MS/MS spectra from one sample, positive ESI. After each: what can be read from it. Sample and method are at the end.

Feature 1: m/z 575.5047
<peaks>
55.0553,"4" = C4H7+
57.0710,"27" = C4H9+
67.0552,"43" = C5H7+
69.0707,"11" = C5H9+
71.0866,"24" = C5H11+
79.0551,"5" = C6H7+
81.0709,"43" = C6H9+
83.0863,"14" = C6H11+
85.1022,"14" = C6H13+
91.0551,"5" = C7H7+
93.0706,"5" = C7H9+
95.0863,"50" = C7H11+
97.1019,"9" = C7H13+
105.0712,"3" = C8H9+
107.0863,"4" = C8H11+
109.1019,"23" = C8H13+
119.0859,"4" = C9H11+
121.1019,"8" = C9H13+
123.1173,"4" = C9H15+
133.1022,"3"
147.1171,"3" = C11H15+
313.2749,"10" = C19H37O3+
319.1714,"2"
319.2265,"3" = C20H31O3+
377.8604,"7"
377.9062,"10"
377.9584,"3"
575.5082,"100" = C37H67O4+ (precursor)
</peaks>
Ion formula C37H67O4+; adduct and structure open. Class: Glycerolipids. RT = 7.8 min

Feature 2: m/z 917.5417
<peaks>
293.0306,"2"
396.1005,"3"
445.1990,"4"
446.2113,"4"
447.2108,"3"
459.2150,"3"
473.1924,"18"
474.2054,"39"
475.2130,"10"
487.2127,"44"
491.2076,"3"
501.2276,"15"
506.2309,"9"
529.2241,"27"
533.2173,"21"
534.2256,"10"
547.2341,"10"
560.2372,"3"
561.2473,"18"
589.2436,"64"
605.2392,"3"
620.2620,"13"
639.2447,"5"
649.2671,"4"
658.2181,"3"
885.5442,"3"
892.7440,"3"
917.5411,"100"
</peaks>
Unassigned. RT = 8.0 min

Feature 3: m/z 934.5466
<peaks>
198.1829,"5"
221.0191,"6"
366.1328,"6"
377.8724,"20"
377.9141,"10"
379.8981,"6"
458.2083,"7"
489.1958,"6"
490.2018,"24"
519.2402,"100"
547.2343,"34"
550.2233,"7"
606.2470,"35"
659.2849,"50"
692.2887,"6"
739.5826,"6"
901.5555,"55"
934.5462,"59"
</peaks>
No confident match or formula. RT = 7.7 min

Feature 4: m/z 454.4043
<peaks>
55.0551,"3" = C4H7+
55.8994,"2"
57.0708,"6" = C4H9+
60.0453,"7" = C2H6NO+
60.9520,"2"
69.0708,"17" = C5H9+
71.0864,"3" = C5H11+
81.0705,"10" = C6H9+
83.0496,"2"
83.0862,"29" = C6H11+
93.0704,"2"
95.0863,"7" = C7H11+
97.0655,"38" = C6H9O+
107.0373,"2"
107.0862,"3" = C8H11+
109.0653,"46" = C7H9O+
109.1019,"3" = C8H13+
123.0809,"2"
133.1010,"2"
174.7858,"2"
297.2626,"2"
395.3665,"2"
413.3779,"62" = C29H49O+ (loss of C2H3N)
413.4330,"2"
447.3530,"2"
454.4048,"100" = C31H52NO+ (precursor)
</peaks>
Ion formula C31H52NO+; adduct and structure open. Class: Steroids and steroid derivatives. RT = 8.1 min

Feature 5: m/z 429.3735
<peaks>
57.0709,"14" = C4H9+
71.0864,"7" = C5H11+
81.0042,"4"
83.0865,"4" = C6H11+
85.1021,"5" = C6H13+
149.0968,"7" = C10H13O+
163.1126,"17" = C11H15O+
165.0915,"97" = C10H13O2+
177.0916,"8" = C11H13O2+
191.1073,"5" = C12H15O2+
205.1233,"8" = C13H17O2+
305.2362,"4"
429.3737,"100" = C29H49O2+ (precursor)
</peaks>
Ion formula C29H49O2+; adduct and structure open. Class: Prenol lipids. RT = 7.9 min.
Structure candidates for C29H48O2 [M+H]+, most likely first: Cc1c(C)c2c(c(C)c1O)CCC(C)(C=CCC(C)CCCC(C)CCCC(C)C)O2: 0.26; other: 0.74

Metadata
Organism or sample type: Plumbago aphylla
MS platform: Q Exactive
Preparation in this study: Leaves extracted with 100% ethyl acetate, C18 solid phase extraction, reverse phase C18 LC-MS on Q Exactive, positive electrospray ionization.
Extract: ethyl acetate (100%)
Method: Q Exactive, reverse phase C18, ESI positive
Material: leaves
Dataset: sdiv ecometabolomics toydataset
